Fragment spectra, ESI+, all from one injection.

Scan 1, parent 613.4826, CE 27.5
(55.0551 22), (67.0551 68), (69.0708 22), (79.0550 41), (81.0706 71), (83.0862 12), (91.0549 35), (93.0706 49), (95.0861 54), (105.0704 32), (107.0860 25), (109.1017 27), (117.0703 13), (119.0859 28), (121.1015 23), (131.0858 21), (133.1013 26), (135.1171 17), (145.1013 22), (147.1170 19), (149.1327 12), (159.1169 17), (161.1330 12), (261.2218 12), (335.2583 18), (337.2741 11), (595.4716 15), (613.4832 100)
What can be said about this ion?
Likely formula C39H64O5 ([M+H]+, ion C39H65O5+).
Peak formulas, by exact mass: 613.4832: C39H65O5+ precursor; 595.4716: C39H63O4+ loss of H2O; 337.2741: C21H37O3+; 335.2583: C21H35O3+; 261.2218: C18H29O+; 161.1330: C12H17+; 159.1169: C12H15+; 149.1327: C11H17+; 147.1170: C11H15+; 145.1013: C11H13+; 135.1171: C10H15+; 133.1013: C10H13+; 131.0858: C10H11+; 121.1015: C9H13+; 119.0859: C9H11+; 117.0703: C9H9+; 109.1017: C8H13+; 107.0860: C8H11+; 105.0704: C8H9+; 95.0861: C7H11+; 93.0706: C7H9+; 91.0549: C7H7+; 83.0862: C6H11+; 81.0706: C6H9+; 79.0550: C6H7+; 69.0708: C5H9+; 67.0551: C5H7+; 55.0551: C4H7+

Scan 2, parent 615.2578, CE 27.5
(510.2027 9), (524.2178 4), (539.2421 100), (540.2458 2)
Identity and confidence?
Unknown.

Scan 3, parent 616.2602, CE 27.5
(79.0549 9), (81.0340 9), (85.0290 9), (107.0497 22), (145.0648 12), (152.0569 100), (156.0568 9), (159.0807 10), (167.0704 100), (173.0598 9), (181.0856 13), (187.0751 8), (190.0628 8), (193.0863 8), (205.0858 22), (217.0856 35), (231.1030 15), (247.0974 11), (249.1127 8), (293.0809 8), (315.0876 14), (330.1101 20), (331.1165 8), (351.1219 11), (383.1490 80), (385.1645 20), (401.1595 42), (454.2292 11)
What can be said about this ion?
Likely formula C28H38O14 ([M+NH4]+, ion C28H42NO14+).
Peak formulas, by exact mass: 454.2292: C19H36NO11+ loss of C9H6O3; 330.1101: C18H18O6+•; 315.0876: C17H15O6+; 293.0809: C18H13O4+; 249.1127: C14H17O4+; 247.0974: C14H15O4+; 231.1030: C14H15O3+; 217.0856: C13H13O3+; 205.0858: C12H13O3+; 193.0863: C11H13O3+; 187.0751: C12H11O2+; 181.0856: C10H13O3+; 173.0598: C11H9O2+; 167.0704: C9H11O3+; 159.0807: C11H11O+; 145.0648: C10H9O+; 107.0497: C7H7O+; 85.0290: C4H5O2+; 81.0340: C5H5O+; 79.0549: C6H7+

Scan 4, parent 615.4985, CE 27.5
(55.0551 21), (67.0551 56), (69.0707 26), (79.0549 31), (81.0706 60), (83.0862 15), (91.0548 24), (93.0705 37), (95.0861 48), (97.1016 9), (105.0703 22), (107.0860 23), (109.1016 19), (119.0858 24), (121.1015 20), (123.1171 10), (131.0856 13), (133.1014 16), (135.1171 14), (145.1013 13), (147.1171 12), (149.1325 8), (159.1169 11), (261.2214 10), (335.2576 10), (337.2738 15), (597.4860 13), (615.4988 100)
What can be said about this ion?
Likely formula C39H66O5 ([M+H]+, ion C39H67O5+). Class: Glycerolipids.
Peak formulas, by exact mass: 615.4988: C39H67O5+ precursor; 337.2738: C21H37O3+; 261.2214: C18H29O+; 159.1169: C12H15+; 149.1325: C11H17+; 147.1171: C11H15+; 145.1013: C11H13+; 135.1171: C10H15+; 133.1014: C10H13+; 131.0856: C10H11+; 123.1171: C9H15+; 121.1015: C9H13+; 119.0858: C9H11+; 109.1016: C8H13+; 107.0860: C8H11+; 105.0703: C8H9+; 97.1016: C7H13+; 95.0861: C7H11+; 93.0705: C7H9+; 91.0548: C7H7+; 83.0862: C6H11+; 81.0706: C6H9+; 79.0549: C6H7+; 69.0707: C5H9+; 67.0551: C5H7+; 55.0551: C4H7+

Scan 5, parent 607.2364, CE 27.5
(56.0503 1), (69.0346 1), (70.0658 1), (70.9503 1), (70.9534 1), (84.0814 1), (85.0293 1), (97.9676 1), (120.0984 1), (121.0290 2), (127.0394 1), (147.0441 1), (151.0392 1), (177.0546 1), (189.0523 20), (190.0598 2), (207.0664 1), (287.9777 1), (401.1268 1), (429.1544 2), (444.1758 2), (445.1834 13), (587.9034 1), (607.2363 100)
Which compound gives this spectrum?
Likely formula C28H40O13 ([M+Na]+, ion C28H40NaO13+).
Peak formulas, by exact mass: 607.2363: C28H40NaO13+ precursor; 445.1834: C22H30NaO8+ loss of C6H10O5; 189.0523: C9H10NaO3+; 177.0546: C10H9O3+; 121.0290: C7H5O2+
Ranked candidates for C28H40O13 [M+Na]+: COc1cc(CC(CO)C(CO)Cc2cc(OC)c(OC3OC(CO)C(O)C(O)C3O)c(OC)c2)cc(OC)c1O 0.45; COCC(Cc1cc(OC)c(O)c(OC)c1)C(COC1OC(CO)C(O)C(O)C1O)Cc1cc(O)c(O)c(OC)c1 0.04; COc1cc(CC(CO)C(COC2OC(CO)C(O)C(O)C2O)Cc2cc(OC)c(O)c(OC)c2)cc(OC)c1O 0.03; none of these 0.48

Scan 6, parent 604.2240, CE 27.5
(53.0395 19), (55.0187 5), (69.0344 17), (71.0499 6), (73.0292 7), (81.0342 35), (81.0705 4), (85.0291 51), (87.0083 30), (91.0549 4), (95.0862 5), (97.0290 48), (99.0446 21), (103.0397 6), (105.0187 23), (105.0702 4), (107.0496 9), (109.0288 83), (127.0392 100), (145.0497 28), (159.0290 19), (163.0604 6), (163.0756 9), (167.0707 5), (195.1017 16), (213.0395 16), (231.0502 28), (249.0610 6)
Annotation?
Likely formula C26H34O15 ([M+NH4]+, ion C26H38NO15+).
Peak formulas, by exact mass: 249.0610: C9H13O8+; 231.0502: C9H11O7+; 213.0395: C9H9O6+; 195.1017: C11H15O3+; 167.0707: C9H11O3+; 163.0756: C10H11O2+; 163.0604: C6H11O5+; 159.0290: C6H7O5+; 145.0497: C6H9O4+; 127.0392: C6H7O3+; 109.0288: C6H5O2+; 107.0496: C7H7O+; 105.0702: C8H9+; 105.0187: C3H5O4+; 103.0397: C4H7O3+; 99.0446: C5H7O2+; 97.0290: C5H5O2+; 95.0862: C7H11+; 91.0549: C7H7+; 87.0083: C3H3O3+; 85.0291: C4H5O2+; 81.0705: C6H9+; 81.0342: C5H5O+; 73.0292: C3H5O2+; 71.0499: C4H7O+; 69.0344: C4H5O+; 55.0187: C3H3O+; 53.0395: C4H5+

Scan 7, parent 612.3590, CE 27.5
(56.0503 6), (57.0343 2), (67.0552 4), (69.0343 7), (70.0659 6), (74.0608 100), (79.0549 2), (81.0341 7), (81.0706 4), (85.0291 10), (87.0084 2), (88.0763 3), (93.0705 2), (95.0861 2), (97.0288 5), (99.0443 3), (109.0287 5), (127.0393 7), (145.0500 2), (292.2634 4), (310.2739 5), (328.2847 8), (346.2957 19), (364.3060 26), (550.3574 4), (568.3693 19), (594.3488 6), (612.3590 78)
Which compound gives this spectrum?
Likely formula C28H53NO13 ([M+H]+, ion C28H54NO13+).
Peak formulas, by exact mass: 612.3590: C28H54NO13+ precursor; 594.3488: C28H52NO12+ loss of H2O; 568.3693: C27H54NO11+ loss of CO2; 364.3060: C19H42NO5+; 346.2957: C19H40NO4+; 328.2847: C19H38NO3+; 310.2739: C19H36NO2+; 127.0393: C6H7O3+; 109.0287: C6H5O2+; 97.0288: C5H5O2+; 85.0291: C4H5O2+; 81.0706: C6H9+; 81.0341: C5H5O+; 74.0608: C3H8NO+; 70.0659: C4H8N+; 69.0343: C4H5O+; 67.0552: C5H7+; 56.0503: C3H6N+

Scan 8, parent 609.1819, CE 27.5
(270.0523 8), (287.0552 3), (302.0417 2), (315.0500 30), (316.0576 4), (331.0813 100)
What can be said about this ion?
Likely formula C28H33O15 ([M]+, ion C28H33O15+).
Peak formulas, by exact mass: 331.0813: C17H15O7+; 315.0500: C16H11O7+
Ranked candidates for C28H33O15 [M]+: COc1cc(-c2[o+]c3cc(O)cc(OC4OCC(O)C(O)C4O)c3cc2OC2OC(C)C(O)C(O)C2O)cc(OC)c1O (in silico) 0.06; COc1cc(-c2[o+]c3cc(O)cc(O)c3cc2OC2OCC(O)C(O)C2OC2OC(C)C(O)C(O)C2O)cc(OC)c1O (in silico) 0.04; none of these 0.90

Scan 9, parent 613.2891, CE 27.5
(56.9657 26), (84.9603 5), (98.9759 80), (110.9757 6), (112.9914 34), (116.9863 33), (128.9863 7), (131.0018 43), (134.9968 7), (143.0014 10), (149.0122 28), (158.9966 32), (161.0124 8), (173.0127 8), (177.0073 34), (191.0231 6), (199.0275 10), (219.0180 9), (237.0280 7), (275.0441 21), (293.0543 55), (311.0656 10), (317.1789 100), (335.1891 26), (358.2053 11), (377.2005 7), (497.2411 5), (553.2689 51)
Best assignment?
No confident match or formula.

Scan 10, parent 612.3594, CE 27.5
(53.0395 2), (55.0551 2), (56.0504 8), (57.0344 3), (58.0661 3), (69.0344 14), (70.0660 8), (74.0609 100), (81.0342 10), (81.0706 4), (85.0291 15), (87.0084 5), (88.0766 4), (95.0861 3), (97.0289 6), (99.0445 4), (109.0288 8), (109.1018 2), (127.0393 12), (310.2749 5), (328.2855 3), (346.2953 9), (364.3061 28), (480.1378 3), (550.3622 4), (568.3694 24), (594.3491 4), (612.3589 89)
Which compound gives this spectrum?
Likely formula C28H53NO13 ([M+H]+, ion C28H54NO13+).
Peak formulas, by exact mass: 612.3589: C28H54NO13+ precursor; 594.3491: C28H52NO12+ loss of H2O; 568.3694: C27H54NO11+ loss of CO2; 364.3061: C19H42NO5+; 346.2953: C19H40NO4+; 310.2749: C19H36NO2+; 127.0393: C6H7O3+; 109.0288: C6H5O2+; 97.0289: C5H5O2+; 88.0766: C4H10NO+; 87.0084: C3H3O3+; 85.0291: C4H5O2+; 81.0342: C5H5O+; 74.0609: C3H8NO+; 70.0660: C4H8N+; 69.0344: C4H5O+; 56.0504: C3H6N+

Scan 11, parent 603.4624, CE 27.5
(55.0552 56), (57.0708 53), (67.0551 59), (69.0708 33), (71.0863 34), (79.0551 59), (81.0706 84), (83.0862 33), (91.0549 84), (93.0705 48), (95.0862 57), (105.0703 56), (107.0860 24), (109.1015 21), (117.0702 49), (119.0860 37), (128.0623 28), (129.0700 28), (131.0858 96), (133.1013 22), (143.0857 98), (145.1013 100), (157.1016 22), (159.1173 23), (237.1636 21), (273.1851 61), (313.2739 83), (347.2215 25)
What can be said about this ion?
Likely formula C37H66O8 ([M+H-2H2O]+, ion C37H63O6+).
Peak formulas, by exact mass: 347.2215: C21H31O4+; 313.2739: C19H37O3+; 273.1851: C18H25O2+; 237.1636: C18H21+; 159.1173: C12H15+; 157.1016: C12H13+; 145.1013: C11H13+; 143.0857: C11H11+; 133.1013: C10H13+; 131.0858: C10H11+; 129.0700: C10H9+; 128.0623: C10H8+•; 119.0860: C9H11+; 117.0702: C9H9+; 109.1015: C8H13+; 107.0860: C8H11+; 105.0703: C8H9+; 95.0862: C7H11+; 93.0705: C7H9+; 91.0549: C7H7+; 83.0862: C6H11+; 81.0706: C6H9+; 79.0551: C6H7+; 71.0863: C5H11+; 69.0708: C5H9+; 67.0551: C5H7+; 57.0708: C4H9+; 55.0552: C4H7+

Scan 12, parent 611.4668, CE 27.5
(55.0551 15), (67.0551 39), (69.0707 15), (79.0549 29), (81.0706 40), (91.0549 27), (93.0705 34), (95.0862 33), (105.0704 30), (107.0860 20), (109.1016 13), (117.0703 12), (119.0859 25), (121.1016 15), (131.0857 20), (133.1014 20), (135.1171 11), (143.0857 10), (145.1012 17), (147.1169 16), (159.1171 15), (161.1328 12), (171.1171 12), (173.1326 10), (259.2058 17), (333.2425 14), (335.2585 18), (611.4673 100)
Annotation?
The ion is C39H63O5+.
Peak formulas, by exact mass: 611.4673: C39H63O5+ precursor; 335.2585: C21H35O3+; 333.2425: C21H33O3+; 259.2058: C18H27O+; 173.1326: C13H17+; 171.1171: C13H15+; 161.1328: C12H17+; 159.1171: C12H15+; 147.1169: C11H15+; 145.1012: C11H13+; 143.0857: C11H11+; 135.1171: C10H15+; 133.1014: C10H13+; 131.0857: C10H11+; 121.1016: C9H13+; 119.0859: C9H11+; 117.0703: C9H9+; 109.1016: C8H13+; 107.0860: C8H11+; 105.0704: C8H9+; 95.0862: C7H11+; 93.0705: C7H9+; 91.0549: C7H7+; 81.0706: C6H9+; 79.0549: C6H7+; 69.0707: C5H9+; 67.0551: C5H7+; 55.0551: C4H7+

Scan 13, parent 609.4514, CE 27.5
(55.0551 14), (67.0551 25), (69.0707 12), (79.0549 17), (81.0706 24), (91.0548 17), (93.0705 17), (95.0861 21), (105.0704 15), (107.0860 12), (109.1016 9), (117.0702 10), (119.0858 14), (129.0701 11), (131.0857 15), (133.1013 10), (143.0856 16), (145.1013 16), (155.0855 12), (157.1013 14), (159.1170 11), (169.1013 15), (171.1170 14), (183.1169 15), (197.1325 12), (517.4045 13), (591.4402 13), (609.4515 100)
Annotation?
The ion is C39H61O5+.
Peak formulas, by exact mass: 609.4515: C39H61O5+ precursor; 591.4402: C39H59O4+ loss of H2O; 517.4045: C36H53O2+ loss of C3H8O3; 197.1325: C15H17+; 183.1169: C14H15+; 171.1170: C13H15+; 169.1013: C13H13+; 159.1170: C12H15+; 157.1013: C12H13+; 155.0855: C12H11+; 145.1013: C11H13+; 143.0856: C11H11+; 133.1013: C10H13+; 131.0857: C10H11+; 129.0701: C10H9+; 119.0858: C9H11+; 117.0702: C9H9+; 109.1016: C8H13+; 107.0860: C8H11+; 105.0704: C8H9+; 95.0861: C7H11+; 93.0705: C7H9+; 91.0548: C7H7+; 81.0706: C6H9+; 79.0549: C6H7+; 69.0707: C5H9+; 67.0551: C5H7+; 55.0551: C4H7+

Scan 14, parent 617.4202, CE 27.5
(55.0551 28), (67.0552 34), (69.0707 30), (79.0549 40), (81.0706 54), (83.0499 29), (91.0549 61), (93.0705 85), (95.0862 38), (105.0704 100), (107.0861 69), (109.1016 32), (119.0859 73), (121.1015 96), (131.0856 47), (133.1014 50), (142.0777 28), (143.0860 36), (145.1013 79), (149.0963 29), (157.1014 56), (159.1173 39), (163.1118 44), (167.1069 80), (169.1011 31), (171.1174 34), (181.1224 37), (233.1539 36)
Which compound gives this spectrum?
Best ion formula, uncertain: C40H57O5+.
Peak formulas, by exact mass: 233.1539: C15H21O2+; 181.1224: C11H17O2+; 171.1174: C13H15+; 169.1011: C13H13+; 167.1069: C10H15O2+; 163.1118: C11H15O+; 159.1173: C12H15+; 157.1014: C12H13+; 149.0963: C10H13O+; 145.1013: C11H13+; 143.0860: C11H11+; 142.0777: C11H10+•; 133.1014: C10H13+; 131.0856: C10H11+; 121.1015: C9H13+; 119.0859: C9H11+; 109.1016: C8H13+; 107.0861: C8H11+; 105.0704: C8H9+; 95.0862: C7H11+; 93.0705: C7H9+; 91.0549: C7H7+; 83.0499: C5H7O+; 81.0706: C6H9+; 79.0549: C6H7+; 69.0707: C5H9+; 67.0552: C5H7+; 55.0551: C4H7+

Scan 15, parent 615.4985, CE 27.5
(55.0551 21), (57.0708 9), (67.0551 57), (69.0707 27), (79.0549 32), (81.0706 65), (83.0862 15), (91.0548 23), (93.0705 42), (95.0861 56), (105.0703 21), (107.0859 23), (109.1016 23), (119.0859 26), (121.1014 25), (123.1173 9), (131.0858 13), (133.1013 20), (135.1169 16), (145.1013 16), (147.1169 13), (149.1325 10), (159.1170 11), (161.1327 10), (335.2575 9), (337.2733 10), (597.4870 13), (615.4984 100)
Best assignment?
Likely formula C39H66O5 ([M+H]+, ion C39H67O5+).
Peak formulas, by exact mass: 615.4984: C39H67O5+ precursor; 161.1327: C12H17+; 159.1170: C12H15+; 149.1325: C11H17+; 147.1169: C11H15+; 145.1013: C11H13+; 135.1169: C10H15+; 133.1013: C10H13+; 131.0858: C10H11+; 123.1173: C9H15+; 121.1014: C9H13+; 119.0859: C9H11+; 109.1016: C8H13+; 107.0859: C8H11+; 105.0703: C8H9+; 95.0861: C7H11+; 93.0705: C7H9+; 91.0548: C7H7+; 83.0862: C6H11+; 81.0706: C6H9+; 79.0549: C6H7+; 69.0707: C5H9+; 67.0551: C5H7+; 57.0708: C4H9+; 55.0551: C4H7+

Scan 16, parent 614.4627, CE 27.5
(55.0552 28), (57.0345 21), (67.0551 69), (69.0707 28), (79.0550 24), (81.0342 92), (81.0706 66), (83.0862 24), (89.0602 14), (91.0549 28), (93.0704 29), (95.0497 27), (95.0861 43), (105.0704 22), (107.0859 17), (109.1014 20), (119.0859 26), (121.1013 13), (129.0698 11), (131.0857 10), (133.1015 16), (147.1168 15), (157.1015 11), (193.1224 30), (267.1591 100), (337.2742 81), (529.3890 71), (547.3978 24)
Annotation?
Likely formula C34H60O8 ([M+NH4]+, ion C34H64NO8+).
Peak formulas, by exact mass: 529.3890: C33H53O5+ loss of CH11NO3; 337.2742: C21H37O3+; 267.1591: C15H23O4+; 193.1224: C12H17O2+; 157.1015: C12H13+; 147.1168: C11H15+; 133.1015: C10H13+; 131.0857: C10H11+; 129.0698: C10H9+; 121.1013: C9H13+; 119.0859: C9H11+; 109.1014: C8H13+; 107.0859: C8H11+; 105.0704: C8H9+; 95.0861: C7H11+; 95.0497: C6H7O+; 93.0704: C7H9+; 91.0549: C7H7+; 83.0862: C6H11+; 81.0706: C6H9+; 81.0342: C5H5O+; 79.0550: C6H7+; 69.0707: C5H9+; 67.0551: C5H7+; 57.0345: C3H5O+; 55.0552: C4H7+

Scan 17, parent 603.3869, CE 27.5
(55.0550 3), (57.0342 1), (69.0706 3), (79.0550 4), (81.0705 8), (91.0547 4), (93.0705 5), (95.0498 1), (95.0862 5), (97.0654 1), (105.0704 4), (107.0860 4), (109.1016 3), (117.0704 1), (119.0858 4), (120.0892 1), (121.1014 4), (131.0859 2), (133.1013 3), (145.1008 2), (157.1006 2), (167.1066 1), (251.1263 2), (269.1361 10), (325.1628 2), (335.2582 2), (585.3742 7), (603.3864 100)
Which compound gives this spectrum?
Likely formula C33H56O8 ([M+Na]+, ion C33H56NaO8+).
Peak formulas, by exact mass: 603.3864: C33H56NaO8+ precursor; 335.2582: C21H35O3+; 325.1628: C15H26NaO6+; 269.1361: C12H22NaO5+; 251.1263: C12H20NaO4+; 167.1066: C10H15O2+; 157.1006: C12H13+; 145.1008: C11H13+; 133.1013: C10H13+; 131.0859: C10H11+; 121.1014: C9H13+; 119.0858: C9H11+; 117.0704: C9H9+; 109.1016: C8H13+; 107.0860: C8H11+; 105.0704: C8H9+; 97.0654: C6H9O+; 95.0862: C7H11+; 95.0498: C6H7O+; 93.0705: C7H9+; 91.0547: C7H7+; 81.0705: C6H9+; 79.0550: C6H7+; 69.0706: C5H9+; 57.0342: C3H5O+; 55.0550: C4H7+

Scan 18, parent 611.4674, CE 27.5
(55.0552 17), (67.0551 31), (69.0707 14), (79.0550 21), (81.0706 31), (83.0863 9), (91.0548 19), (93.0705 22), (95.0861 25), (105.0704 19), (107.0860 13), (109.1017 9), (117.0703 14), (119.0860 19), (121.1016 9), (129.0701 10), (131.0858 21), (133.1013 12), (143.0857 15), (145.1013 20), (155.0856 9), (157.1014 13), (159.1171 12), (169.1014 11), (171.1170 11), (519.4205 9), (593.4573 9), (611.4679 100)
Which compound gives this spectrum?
The ion is C39H63O5+.
Peak formulas, by exact mass: 611.4679: C39H63O5+ precursor; 593.4573: C39H61O4+ loss of H2O; 519.4205: C36H55O2+ loss of C3H8O3; 171.1170: C13H15+; 169.1014: C13H13+; 159.1171: C12H15+; 157.1014: C12H13+; 155.0856: C12H11+; 145.1013: C11H13+; 143.0857: C11H11+; 133.1013: C10H13+; 131.0858: C10H11+; 129.0701: C10H9+; 121.1016: C9H13+; 119.0860: C9H11+; 117.0703: C9H9+; 109.1017: C8H13+; 107.0860: C8H11+; 105.0704: C8H9+; 95.0861: C7H11+; 93.0705: C7H9+; 91.0548: C7H7+; 83.0863: C6H11+; 81.0706: C6H9+; 79.0550: C6H7+; 69.0707: C5H9+; 67.0551: C5H7+; 55.0552: C4H7+

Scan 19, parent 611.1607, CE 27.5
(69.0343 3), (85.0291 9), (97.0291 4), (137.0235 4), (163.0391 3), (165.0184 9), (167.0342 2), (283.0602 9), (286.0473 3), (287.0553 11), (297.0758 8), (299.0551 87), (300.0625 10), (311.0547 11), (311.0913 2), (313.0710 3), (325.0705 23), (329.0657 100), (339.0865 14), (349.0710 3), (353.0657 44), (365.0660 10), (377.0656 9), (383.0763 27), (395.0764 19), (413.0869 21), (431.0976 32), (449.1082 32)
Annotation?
The ion is C27H31O16+.
Peak formulas, by exact mass: 449.1082: C21H21O11+ loss of C6H10O5; 431.0976: C21H19O10+ loss of C6H12O6; 413.0869: C21H17O9+ loss of C6H14O7; 383.0763: C20H15O8+; 353.0657: C19H13O7+; 339.0865: C19H15O6+; 329.0657: C17H13O7+; 325.0705: C18H13O6+; 311.0547: C17H11O6+; 299.0551: C16H11O6+; 297.0758: C17H13O5+; 287.0553: C15H11O6+; 283.0602: C16H11O5+; 165.0184: C8H5O4+; 137.0235: C7H5O3+; 97.0291: C5H5O2+; 85.0291: C4H5O2+

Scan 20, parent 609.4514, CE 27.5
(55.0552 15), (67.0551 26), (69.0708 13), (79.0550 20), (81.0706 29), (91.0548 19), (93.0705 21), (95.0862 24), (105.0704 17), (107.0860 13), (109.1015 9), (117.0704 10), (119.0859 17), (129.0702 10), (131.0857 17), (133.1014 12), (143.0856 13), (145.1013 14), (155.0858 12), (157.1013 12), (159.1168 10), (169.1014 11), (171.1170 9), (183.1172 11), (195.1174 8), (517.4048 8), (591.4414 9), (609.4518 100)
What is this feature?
The ion is C39H61O5+.
Peak formulas, by exact mass: 609.4518: C39H61O5+ precursor; 591.4414: C39H59O4+ loss of H2O; 517.4048: C36H53O2+ loss of C3H8O3; 195.1174: C15H15+; 183.1172: C14H15+; 171.1170: C13H15+; 169.1014: C13H13+; 159.1168: C12H15+; 157.1013: C12H13+; 155.0858: C12H11+; 145.1013: C11H13+; 143.0856: C11H11+; 133.1014: C10H13+; 131.0857: C10H11+; 129.0702: C10H9+; 119.0859: C9H11+; 117.0704: C9H9+; 109.1015: C8H13+; 107.0860: C8H11+; 105.0704: C8H9+; 95.0862: C7H11+; 93.0705: C7H9+; 91.0548: C7H7+; 81.0706: C6H9+; 79.0550: C6H7+; 69.0708: C5H9+; 67.0551: C5H7+; 55.0552: C4H7+

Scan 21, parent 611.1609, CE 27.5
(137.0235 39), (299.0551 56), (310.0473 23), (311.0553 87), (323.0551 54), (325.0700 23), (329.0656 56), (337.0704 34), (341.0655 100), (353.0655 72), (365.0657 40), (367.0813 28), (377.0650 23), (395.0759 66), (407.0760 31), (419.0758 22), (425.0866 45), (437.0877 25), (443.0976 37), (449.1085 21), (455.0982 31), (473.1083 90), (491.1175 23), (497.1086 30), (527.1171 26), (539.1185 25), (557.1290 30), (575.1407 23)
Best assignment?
The ion is C27H31O16+.
Peak formulas, by exact mass: 575.1407: C27H27O14+ loss of 2 H2O; 557.1290: C27H25O13+ loss of 3 H2O; 539.1185: C27H23O12+ loss of H8O4; 497.1086: C25H21O11+ loss of C2H10O5; 473.1083: C23H21O11+ loss of C4H10O5; 449.1085: C21H21O11+ loss of C6H10O5; 443.0976: C22H19O10+ loss of C5H12O6; 367.0813: C20H15O7+; 353.0655: C19H13O7+; 341.0655: C18H13O7+; 337.0704: C19H13O6+; 329.0656: C17H13O7+; 323.0551: C18H11O6+; 311.0553: C17H11O6+; 310.0473: C17H10O6+•; 299.0551: C16H11O6+; 137.0235: C7H5O3+

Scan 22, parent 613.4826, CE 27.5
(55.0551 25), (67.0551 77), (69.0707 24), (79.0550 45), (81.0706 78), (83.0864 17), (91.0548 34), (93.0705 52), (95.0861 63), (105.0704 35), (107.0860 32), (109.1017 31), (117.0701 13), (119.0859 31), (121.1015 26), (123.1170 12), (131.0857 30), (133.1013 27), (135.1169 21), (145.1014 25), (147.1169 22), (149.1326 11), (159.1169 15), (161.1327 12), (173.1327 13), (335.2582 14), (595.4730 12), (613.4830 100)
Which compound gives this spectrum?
Likely formula C39H64O5 ([M+H]+, ion C39H65O5+).
Peak formulas, by exact mass: 613.4830: C39H65O5+ precursor; 595.4730: C39H63O4+ loss of H2O; 335.2582: C21H35O3+; 173.1327: C13H17+; 161.1327: C12H17+; 159.1169: C12H15+; 149.1326: C11H17+; 147.1169: C11H15+; 145.1014: C11H13+; 135.1169: C10H15+; 133.1013: C10H13+; 131.0857: C10H11+; 123.1170: C9H15+; 121.1015: C9H13+; 119.0859: C9H11+; 117.0701: C9H9+; 109.1017: C8H13+; 107.0860: C8H11+; 105.0704: C8H9+; 95.0861: C7H11+; 93.0705: C7H9+; 91.0548: C7H7+; 83.0864: C6H11+; 81.0706: C6H9+; 79.0550: C6H7+; 69.0707: C5H9+; 67.0551: C5H7+; 55.0551: C4H7+

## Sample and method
Organism listed for the study: Phyllostachys edulis
Mass spectrometer: Q Exactive
Project: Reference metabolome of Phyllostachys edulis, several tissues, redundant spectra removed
